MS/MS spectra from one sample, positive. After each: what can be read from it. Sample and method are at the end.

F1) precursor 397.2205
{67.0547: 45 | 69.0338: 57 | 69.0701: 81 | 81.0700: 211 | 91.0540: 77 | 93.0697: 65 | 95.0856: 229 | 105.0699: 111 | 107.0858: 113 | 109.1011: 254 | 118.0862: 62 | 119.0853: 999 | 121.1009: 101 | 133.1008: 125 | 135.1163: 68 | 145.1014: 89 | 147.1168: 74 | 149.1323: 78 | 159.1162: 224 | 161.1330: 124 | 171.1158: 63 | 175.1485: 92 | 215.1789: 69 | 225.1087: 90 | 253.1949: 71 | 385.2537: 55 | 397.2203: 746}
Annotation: The ion is C21H33O7+. Confidence 1.00. RT 5.7 min.
Peak assignments: 397.2203 C21H33O7+ (precursor); 253.1949 C19H25+; 215.1789 C16H23+; 175.1485 C13H19+; 171.1158 C13H15+; 161.1330 C12H17+; 159.1162 C12H15+; 149.1323 C11H17+; 147.1168 C11H15+; 145.1014 C11H13+; 135.1163 C10H15+; 133.1008 C10H13+; 121.1009 C9H13+; 119.0853 C9H11+; 109.1011 C8H13+; 107.0858 C8H11+; 105.0699 C8H9+; 95.0856 C7H11+; 93.0697 C7H9+; 91.0540 C7H7+; 81.0700 C6H9+; 69.0701 C5H9+; 69.0338 C4H5O+; 67.0547 C5H7+

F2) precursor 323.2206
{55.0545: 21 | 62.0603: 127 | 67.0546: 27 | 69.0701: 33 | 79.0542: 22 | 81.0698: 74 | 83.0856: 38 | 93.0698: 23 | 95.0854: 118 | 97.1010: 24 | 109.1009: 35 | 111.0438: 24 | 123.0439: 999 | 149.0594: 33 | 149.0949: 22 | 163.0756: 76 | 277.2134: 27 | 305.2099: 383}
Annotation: The ion is C19H31O4+. Confidence 1.00. RT 5.7 min.
Peak assignments: 305.2099 C19H29O3+ loss of H2O; 163.0756 C10H11O2+; 123.0439 C7H7O2+; 95.0854 C7H11+; 81.0698 C6H9+

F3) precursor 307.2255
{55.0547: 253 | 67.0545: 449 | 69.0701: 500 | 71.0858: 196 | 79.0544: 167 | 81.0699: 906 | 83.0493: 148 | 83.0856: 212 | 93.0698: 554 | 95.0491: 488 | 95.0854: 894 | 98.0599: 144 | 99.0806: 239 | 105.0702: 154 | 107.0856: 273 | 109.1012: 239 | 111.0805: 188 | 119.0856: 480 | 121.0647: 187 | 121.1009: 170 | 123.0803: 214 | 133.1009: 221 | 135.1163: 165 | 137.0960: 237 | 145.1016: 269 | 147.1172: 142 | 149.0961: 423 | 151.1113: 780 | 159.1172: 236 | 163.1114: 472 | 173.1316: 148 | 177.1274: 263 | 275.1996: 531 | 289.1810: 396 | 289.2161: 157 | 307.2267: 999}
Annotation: The ion is C19H31O3+. Confidence 1.00. RT 5.8 min.
Peak assignments: 307.2267 C19H31O3+ (precursor); 289.2161 C19H29O2+ loss of H2O; 275.1996 C18H27O2+ loss of CH4O; 177.1274 C12H17O+; 173.1316 C13H17+; 163.1114 C11H15O+; 159.1172 C12H15+; 151.1113 C10H15O+; 149.0961 C10H13O+; 147.1172 C11H15+; 145.1016 C11H13+; 137.0960 C9H13O+; 135.1163 C10H15+; 133.1009 C10H13+; 123.0803 C8H11O+; 121.1009 C9H13+; 121.0647 C8H9O+; 119.0856 C9H11+; 111.0805 C7H11O+; 109.1012 C8H13+; 107.0856 C8H11+; 105.0702 C8H9+; 99.0806 C6H11O+; 95.0854 C7H11+; 95.0491 C6H7O+; 93.0698 C7H9+; 83.0856 C6H11+; 83.0493 C5H7O+; 81.0699 C6H9+; 79.0544 C6H7+; 71.0858 C5H11+; 69.0701 C5H9+; 67.0545 C5H7+; 55.0547 C4H7+

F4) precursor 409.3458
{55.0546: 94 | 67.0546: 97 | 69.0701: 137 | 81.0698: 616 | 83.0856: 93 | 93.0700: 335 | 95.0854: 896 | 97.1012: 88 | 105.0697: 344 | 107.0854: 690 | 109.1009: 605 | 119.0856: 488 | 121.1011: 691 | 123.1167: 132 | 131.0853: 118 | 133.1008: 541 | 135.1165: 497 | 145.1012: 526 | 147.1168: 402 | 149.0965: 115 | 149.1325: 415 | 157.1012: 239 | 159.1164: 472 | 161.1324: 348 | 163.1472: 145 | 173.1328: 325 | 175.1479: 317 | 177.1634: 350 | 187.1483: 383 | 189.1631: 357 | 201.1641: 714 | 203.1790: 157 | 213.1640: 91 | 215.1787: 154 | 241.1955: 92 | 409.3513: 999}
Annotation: No confident match or formula. RT 5.9 min.

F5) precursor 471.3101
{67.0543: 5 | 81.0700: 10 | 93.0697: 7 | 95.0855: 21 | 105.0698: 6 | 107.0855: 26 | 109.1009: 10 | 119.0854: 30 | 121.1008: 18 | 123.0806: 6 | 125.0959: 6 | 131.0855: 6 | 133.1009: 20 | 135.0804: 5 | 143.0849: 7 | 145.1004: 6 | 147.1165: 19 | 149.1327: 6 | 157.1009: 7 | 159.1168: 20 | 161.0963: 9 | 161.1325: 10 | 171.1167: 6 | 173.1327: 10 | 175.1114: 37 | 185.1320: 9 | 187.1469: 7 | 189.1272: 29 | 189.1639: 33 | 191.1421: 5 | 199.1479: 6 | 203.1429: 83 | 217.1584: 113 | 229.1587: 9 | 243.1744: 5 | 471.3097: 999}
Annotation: The ion is C29H43O5+. Confidence 0.99. RT 5.9 min.
Peak assignments: 471.3097 C29H43O5+ (precursor); 243.1744 C17H23O+; 229.1587 C16H21O+; 217.1584 C15H21O+; 203.1429 C14H19O+; 199.1479 C15H19+; 191.1421 C13H19O+; 189.1639 C14H21+; 189.1272 C13H17O+; 185.1320 C14H17+; 175.1114 C12H15O+; 173.1327 C13H17+; 171.1167 C13H15+; 161.1325 C12H17+; 161.0963 C11H13O+; 159.1168 C12H15+; 157.1009 C12H13+; 149.1327 C11H17+; 147.1165 C11H15+; 145.1004 C11H13+; 143.0849 C11H11+; 135.0804 C9H11O+; 133.1009 C10H13+; 131.0855 C10H11+; 125.0959 C8H13O+; 123.0806 C8H11O+; 121.1008 C9H13+; 119.0854 C9H11+; 109.1009 C8H13+; 107.0855 C8H11+; 105.0698 C8H9+; 95.0855 C7H11+; 93.0697 C7H9+; 81.0700 C6H9+; 67.0543 C5H7+

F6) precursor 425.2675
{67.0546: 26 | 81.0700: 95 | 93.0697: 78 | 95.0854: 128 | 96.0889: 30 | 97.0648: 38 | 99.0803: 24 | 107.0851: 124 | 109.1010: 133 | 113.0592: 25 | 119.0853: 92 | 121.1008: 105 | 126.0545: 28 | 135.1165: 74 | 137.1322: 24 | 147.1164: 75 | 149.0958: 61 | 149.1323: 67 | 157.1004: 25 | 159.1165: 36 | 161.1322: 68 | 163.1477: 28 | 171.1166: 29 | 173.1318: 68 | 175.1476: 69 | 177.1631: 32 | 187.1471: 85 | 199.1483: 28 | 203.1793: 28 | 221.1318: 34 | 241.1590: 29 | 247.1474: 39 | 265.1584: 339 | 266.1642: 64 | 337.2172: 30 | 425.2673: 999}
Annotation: The ion is C27H37O4+. Confidence 0.99. RT 6.0 min.
Peak assignments: 425.2673 C27H37O4+ (precursor); 337.2172 C23H29O2+ loss of C4H8O2; 265.1584 C19H21O+; 247.1474 C19H19+; 241.1590 C17H21O+; 221.1318 C17H17+; 203.1793 C15H23+; 199.1483 C15H19+; 187.1471 C14H19+; 177.1631 C13H21+; 175.1476 C13H19+; 173.1318 C13H17+; 171.1166 C13H15+; 163.1477 C12H19+; 161.1322 C12H17+; 159.1165 C12H15+; 157.1004 C12H13+; 149.1323 C11H17+; 149.0958 C10H13O+; 147.1164 C11H15+; 137.1322 C10H17+; 135.1165 C10H15+; 121.1008 C9H13+; 119.0853 C9H11+; 113.0592 C6H9O2+; 109.1010 C8H13+; 107.0851 C8H11+; 99.0803 C6H11O+; 97.0648 C6H9O+; 95.0854 C7H11+; 93.0697 C7H9+; 81.0700 C6H9+; 67.0546 C5H7+

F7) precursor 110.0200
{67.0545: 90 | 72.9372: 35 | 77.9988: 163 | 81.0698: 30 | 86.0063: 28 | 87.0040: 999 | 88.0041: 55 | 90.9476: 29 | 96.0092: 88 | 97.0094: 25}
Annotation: No annotation. RT 6.1 min.

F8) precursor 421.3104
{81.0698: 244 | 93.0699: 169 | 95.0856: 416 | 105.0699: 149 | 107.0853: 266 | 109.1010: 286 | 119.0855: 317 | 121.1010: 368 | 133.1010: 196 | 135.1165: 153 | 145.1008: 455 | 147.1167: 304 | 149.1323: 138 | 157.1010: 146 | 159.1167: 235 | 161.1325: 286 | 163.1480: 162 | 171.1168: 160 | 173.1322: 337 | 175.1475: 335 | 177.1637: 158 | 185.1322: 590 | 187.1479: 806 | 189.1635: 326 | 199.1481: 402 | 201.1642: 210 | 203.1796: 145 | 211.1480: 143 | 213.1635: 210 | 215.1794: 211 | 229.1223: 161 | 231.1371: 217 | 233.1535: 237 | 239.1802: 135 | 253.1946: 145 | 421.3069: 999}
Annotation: No confident match or formula. RT 6.1 min.

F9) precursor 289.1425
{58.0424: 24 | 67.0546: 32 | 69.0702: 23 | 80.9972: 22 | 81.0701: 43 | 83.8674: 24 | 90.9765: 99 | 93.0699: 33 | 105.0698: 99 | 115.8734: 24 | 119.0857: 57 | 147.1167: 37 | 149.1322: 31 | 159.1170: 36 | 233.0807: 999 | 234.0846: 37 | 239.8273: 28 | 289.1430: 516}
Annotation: C17H21O4+; most likely C17H20O4 as [M+H]+. No structure assigned. Confidence 0.94. RT 6.2 min.
Peak assignments: 289.1430 C17H21O4+ (precursor); 233.0807 C13H13O4+ loss of C4H8; 119.0857 C9H11+; 105.0698 C8H9+; 81.0701 C6H9+

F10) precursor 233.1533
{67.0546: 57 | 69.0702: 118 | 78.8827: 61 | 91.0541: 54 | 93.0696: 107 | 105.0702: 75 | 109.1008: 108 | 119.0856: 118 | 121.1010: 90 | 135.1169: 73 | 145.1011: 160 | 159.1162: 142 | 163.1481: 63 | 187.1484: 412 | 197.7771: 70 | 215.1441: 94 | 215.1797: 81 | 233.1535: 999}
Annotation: The ion is C15H21O2+. Confidence 1.00. RT 6.3 min.
Peak assignments: 233.1535 C15H21O2+ (precursor); 187.1484 C14H19+ loss of CH2O2; 163.1481 C12H19+ loss of C3H2O2; 159.1162 C12H15+ loss of C3H6O2; 145.1011 C11H13+ loss of C4H8O2; 135.1169 C10H15+ loss of C5H6O2; 121.1010 C9H13+; 119.0856 C9H11+; 109.1008 C8H13+; 105.0702 C8H9+; 93.0696 C7H9+; 91.0541 C7H7+; 69.0702 C5H9+; 67.0546 C5H7+

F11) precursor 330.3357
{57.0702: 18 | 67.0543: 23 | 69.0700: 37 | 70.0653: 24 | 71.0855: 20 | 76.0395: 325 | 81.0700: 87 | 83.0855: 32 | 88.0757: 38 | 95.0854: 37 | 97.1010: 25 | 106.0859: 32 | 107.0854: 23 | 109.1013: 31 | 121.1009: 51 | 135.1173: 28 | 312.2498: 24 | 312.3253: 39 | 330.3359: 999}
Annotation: The ion is C20H44NO2+. Confidence 0.92. RT 6.4 min.
Peak assignments: 330.3359 C20H44NO2+ (precursor); 312.3253 C20H42NO+ loss of H2O; 135.1173 C10H15+; 121.1009 C9H13+; 109.1013 C8H13+; 107.0854 C8H11+; 97.1010 C7H13+; 95.0854 C7H11+; 83.0855 C6H11+; 81.0700 C6H9+; 71.0855 C5H11+; 69.0700 C5H9+; 67.0543 C5H7+; 57.0702 C4H9+

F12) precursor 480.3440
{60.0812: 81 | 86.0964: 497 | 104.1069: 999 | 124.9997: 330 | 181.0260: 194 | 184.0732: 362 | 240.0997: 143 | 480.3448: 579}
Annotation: The ion is C24H51NO6P+. Likely class: Glycerophospholipids. Confidence 1.00. RT 6.5 min.
Peak assignments: 480.3448 C24H51NO6P+ (precursor); 240.0997 C8H19NO5P+; 184.0732 C5H15NO4P+; 181.0260 C5H10O5P+; 124.9997 C2H6O4P+; 104.1069 C5H14NO+; 86.0964 C5H12N+; 60.0812 C3H10N+

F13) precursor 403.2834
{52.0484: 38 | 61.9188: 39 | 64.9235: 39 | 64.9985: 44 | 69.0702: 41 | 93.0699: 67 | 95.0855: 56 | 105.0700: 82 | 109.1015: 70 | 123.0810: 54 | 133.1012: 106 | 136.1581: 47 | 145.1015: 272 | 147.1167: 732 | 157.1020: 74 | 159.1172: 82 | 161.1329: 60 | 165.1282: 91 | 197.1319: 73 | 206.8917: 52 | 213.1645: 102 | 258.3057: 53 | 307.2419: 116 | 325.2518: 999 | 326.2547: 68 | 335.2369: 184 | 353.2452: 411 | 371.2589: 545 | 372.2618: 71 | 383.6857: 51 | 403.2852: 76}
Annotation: C25H39O4+; most likely C25H38O4 as [M+H]+. No structure assigned. Confidence 0.96. RT 6.5 min.
Structure candidates for C25H38O4 [M+H]+, most likely first: COC(=O)CCC(C)C1CCC2C3CCC4CC(=O)CCC4(C)C3CC(=O)C12C 27%; COC(=O)CCC(C)C1CCC2C3CCC4CC5CCC4(C)C3(O5)C(=O)CC12C 5%; COC(=O)CCC(C)C1CCC2C3C(=O)CC4CCCCC4(C)C3C(=O)CC12C 3%; not listed 65%
Peak assignments: 403.2852 C25H39O4+ (precursor); 371.2589 C24H35O3+ loss of CH4O; 335.2369 C24H31O+ loss of CH8O3; 325.2518 C23H33O+ loss of C2H6O3; 307.2419 C23H31+ loss of C2H8O4; 213.1645 C16H21+; 197.1319 C15H17+; 165.1282 C11H17O+; 161.1329 C12H17+; 159.1172 C12H15+; 157.1020 C12H13+; 147.1167 C11H15+; 145.1015 C11H13+; 133.1012 C10H13+; 123.0810 C8H11O+; 109.1015 C8H13+; 105.0700 C8H9+; 95.0855 C7H11+; 93.0699 C7H9+; 69.0702 C5H9+

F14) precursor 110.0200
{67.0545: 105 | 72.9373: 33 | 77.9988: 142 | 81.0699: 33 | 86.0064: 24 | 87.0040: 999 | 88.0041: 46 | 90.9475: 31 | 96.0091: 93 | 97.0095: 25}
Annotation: Not annotated. RT 6.6 min.

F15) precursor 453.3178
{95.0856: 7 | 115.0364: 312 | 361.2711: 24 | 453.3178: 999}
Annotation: C24H46NaO6+; most likely C24H46O6 as [M+Na]+. No structure assigned. Confidence 0.96. RT 6.6 min.
Peak assignments: 453.3178 C24H46NaO6+ (precursor); 361.2711 C21H38NaO3+ loss of C3H8O3; 115.0364 C3H8NaO3+

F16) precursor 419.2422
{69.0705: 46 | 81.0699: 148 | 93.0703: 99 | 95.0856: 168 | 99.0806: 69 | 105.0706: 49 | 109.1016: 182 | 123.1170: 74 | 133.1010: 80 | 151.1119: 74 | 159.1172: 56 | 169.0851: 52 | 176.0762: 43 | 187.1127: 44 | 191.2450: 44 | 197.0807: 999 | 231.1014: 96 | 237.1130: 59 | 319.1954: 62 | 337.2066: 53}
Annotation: The ion is C24H35O6+. Confidence 1.00. RT 6.7 min.
Peak assignments: 237.1130 C13H17O4+; 231.1014 C14H15O3+; 197.0807 C10H13O4+; 169.0851 C9H13O3+; 159.1172 C12H15+; 151.1119 C10H15O+; 133.1010 C10H13+; 123.1170 C9H15+; 109.1016 C8H13+; 105.0706 C8H9+; 99.0806 C6H11O+; 95.0856 C7H11+; 93.0703 C7H9+; 81.0699 C6H9+; 69.0705 C5H9+

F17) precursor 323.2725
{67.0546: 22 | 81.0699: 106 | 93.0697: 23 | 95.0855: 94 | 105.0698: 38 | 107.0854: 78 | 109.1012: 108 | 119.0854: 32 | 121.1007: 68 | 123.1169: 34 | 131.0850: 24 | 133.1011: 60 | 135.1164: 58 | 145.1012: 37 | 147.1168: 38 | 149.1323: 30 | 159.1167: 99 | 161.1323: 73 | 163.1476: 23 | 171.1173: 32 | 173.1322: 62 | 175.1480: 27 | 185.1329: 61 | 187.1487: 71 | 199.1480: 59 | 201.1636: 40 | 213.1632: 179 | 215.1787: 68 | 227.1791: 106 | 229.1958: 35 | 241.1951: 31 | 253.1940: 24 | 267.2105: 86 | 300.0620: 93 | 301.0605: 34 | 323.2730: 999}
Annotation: The ion is C24H35+. Confidence 0.94. RT 6.7 min.
Peak assignments: 323.2730 C24H35+ (precursor); 267.2105 C20H27+ loss of C4H8; 253.1940 C19H25+ loss of C5H10; 241.1951 C18H25+ loss of C6H10; 229.1958 C17H25+ loss of C7H10; 227.1791 C17H23+ loss of C7H12; 215.1787 C16H23+; 213.1632 C16H21+; 201.1636 C15H21+; 199.1480 C15H19+; 187.1487 C14H19+; 185.1329 C14H17+; 175.1480 C13H19+; 173.1322 C13H17+; 171.1173 C13H15+; 163.1476 C12H19+; 161.1323 C12H17+; 159.1167 C12H15+; 149.1323 C11H17+; 147.1168 C11H15+; 145.1012 C11H13+; 135.1164 C10H15+; 133.1011 C10H13+; 131.0850 C10H11+; 123.1169 C9H15+; 121.1007 C9H13+; 119.0854 C9H11+; 109.1012 C8H13+; 107.0854 C8H11+; 105.0698 C8H9+; 95.0855 C7H11+; 93.0697 C7H9+; 81.0699 C6H9+; 67.0546 C5H7+

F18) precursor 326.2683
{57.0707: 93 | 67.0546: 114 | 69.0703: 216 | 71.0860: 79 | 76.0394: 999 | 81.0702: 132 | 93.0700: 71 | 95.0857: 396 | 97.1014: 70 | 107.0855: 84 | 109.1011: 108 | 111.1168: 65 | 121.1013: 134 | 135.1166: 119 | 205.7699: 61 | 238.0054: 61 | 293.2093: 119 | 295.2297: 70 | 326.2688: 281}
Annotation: The ion is C19H36NO3+. Likely class: Carboxylic acids and derivatives. Confidence 1.00. RT 6.8 min.
Peak assignments: 326.2688 C19H36NO3+ (precursor); 135.1166 C10H15+; 121.1013 C9H13+; 111.1168 C8H15+; 109.1011 C8H13+; 107.0855 C8H11+; 97.1014 C7H13+; 95.0857 C7H11+; 93.0700 C7H9+; 81.0702 C6H9+; 76.0394 C2H6NO2+; 71.0860 C5H11+; 69.0703 C5H9+; 67.0546 C5H7+; 57.0707 C4H9+

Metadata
Species: Mus musculus
MS platform: Q Exactive
Treatment: BBS (control)
Method: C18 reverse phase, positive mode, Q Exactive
Strain: C57BL/6N
Extract: methanol-water (1:1)
Sleep: sleep deprivation
Latitude and longitude as deposited: 42.06 N, 87.67 W
Material: stool
Time: post stress
Data set: ONR Primary - Stool
